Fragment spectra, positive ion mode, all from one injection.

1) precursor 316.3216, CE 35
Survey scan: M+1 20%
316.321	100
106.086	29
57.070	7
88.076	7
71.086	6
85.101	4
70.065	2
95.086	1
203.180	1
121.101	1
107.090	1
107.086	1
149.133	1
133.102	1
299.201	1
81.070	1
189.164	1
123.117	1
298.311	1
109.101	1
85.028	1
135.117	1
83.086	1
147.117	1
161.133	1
Composition C19H42NO2+; not identified further. tR 486 s.
Peak assignments: m/z 316.321 precursor; m/z 95.086 C7H11+; m/z 85.101 C6H13+; m/z 71.086 C5H11+; m/z 57.070 C4H9+

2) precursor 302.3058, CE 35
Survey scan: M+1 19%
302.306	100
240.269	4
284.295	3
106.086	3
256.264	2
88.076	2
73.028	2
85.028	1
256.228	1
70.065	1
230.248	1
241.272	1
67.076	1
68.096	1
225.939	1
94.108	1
Composition C18H40NO2+; not identified further. Class: Fatty Acyls. tR 485 s.
Chance of each structure: stearic acid, CCCCCCCCCCCCCCCCCC(=O)O as [M+NH4]+: 0.30; 2,2'-(Tetradecylimino)diethanol, CCCCCCCCCCCCCCN(CCO)CCO as [M+H]+: 0.11; none of these: 0.59
Peak assignments: m/z 302.306 precursor; m/z 284.295 C18H38NO+; m/z 256.264 C16H34NO+; m/z 240.269 C16H34N+; m/z 230.248 C14H32NO+; m/z 106.086 C4H12NO2+; m/z 88.076 C4H10NO+; m/z 73.028 C3H5O2+; m/z 70.065 C4H8N+

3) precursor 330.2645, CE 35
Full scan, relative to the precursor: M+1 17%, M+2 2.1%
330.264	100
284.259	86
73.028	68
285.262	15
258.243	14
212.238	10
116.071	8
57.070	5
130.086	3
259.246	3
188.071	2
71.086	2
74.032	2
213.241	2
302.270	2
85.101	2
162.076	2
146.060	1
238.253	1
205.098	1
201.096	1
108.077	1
Composition C18H36NO4+; not identified further. tR 486 s.
Peak assignments: m/z 330.264 precursor; m/z 284.259 C17H34NO2+; m/z 258.243 C15H32NO2+; m/z 212.238 C14H30N+; m/z 116.071 C5H10NO2+; m/z 73.028 C3H5O2+; m/z 57.070 C4H9+

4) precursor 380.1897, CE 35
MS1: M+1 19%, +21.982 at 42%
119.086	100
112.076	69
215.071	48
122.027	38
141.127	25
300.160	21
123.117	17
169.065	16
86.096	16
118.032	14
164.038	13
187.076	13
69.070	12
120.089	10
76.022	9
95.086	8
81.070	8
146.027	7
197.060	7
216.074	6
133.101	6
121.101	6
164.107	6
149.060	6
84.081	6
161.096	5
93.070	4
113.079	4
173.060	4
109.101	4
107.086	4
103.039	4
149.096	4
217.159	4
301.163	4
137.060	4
Likely formula C20H29NO4S ([M+H]+, ion C20H30NO4S+). This ion alone may not settle the call. tR 485 s.
Peak assignments: m/z 300.160 C18H22NO3+; m/z 215.071 C13H11O3+; m/z 197.060 C13H9O2+; m/z 187.076 C12H11O2+; m/z 173.060 C11H9O2+; m/z 169.065 C12H9O+; m/z 164.107 C10H14NO+; m/z 164.038 C5H10NO3S+; m/z 161.096 C11H13O+; m/z 149.060 C9H9O2+; m/z 146.027 C5H8NO2S+; m/z 141.127 C9H17O+; m/z 133.101 C10H13+; m/z 123.117 C9H15+; m/z 122.027 C3H8NO2S+; m/z 121.101 C9H13+; m/z 119.086 C9H11+; m/z 118.032 C4H8NOS+; m/z 112.076 C6H10NO+; m/z 95.086 C7H11+; m/z 93.070 C7H9+; m/z 86.096 C5H12N+; m/z 84.081 C5H10N+; m/z 81.070 C6H9+; m/z 76.022 C2H6NS+; m/z 69.070 C5H9+

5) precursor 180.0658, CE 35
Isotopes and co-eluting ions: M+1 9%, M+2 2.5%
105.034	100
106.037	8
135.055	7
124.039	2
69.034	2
Composition C9H10NO3+; not identified further. tR 485 s.
Peak assignments: m/z 105.034 C7H5O+

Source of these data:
MS platform: Thermo Orbitrap Exploris 480
Study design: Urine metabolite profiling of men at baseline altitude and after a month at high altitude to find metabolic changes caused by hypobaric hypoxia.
Preparation in this study: Urine mixed 1:1 with acetonitrile, centrifuged, vacuum-dried, redissolved in 2% acetonitrile. Reversed-phase UPLC HSS C18 with Thermo Orbitrap Exploris 480.
Sample metadata: run type: pooled QC; sample source: Solvent Mixture; material: Urine; chromatography: Reversed phase; ACQUITY UPLC HSS C18 (100 x 2.1mm,1.8um)
Dataset: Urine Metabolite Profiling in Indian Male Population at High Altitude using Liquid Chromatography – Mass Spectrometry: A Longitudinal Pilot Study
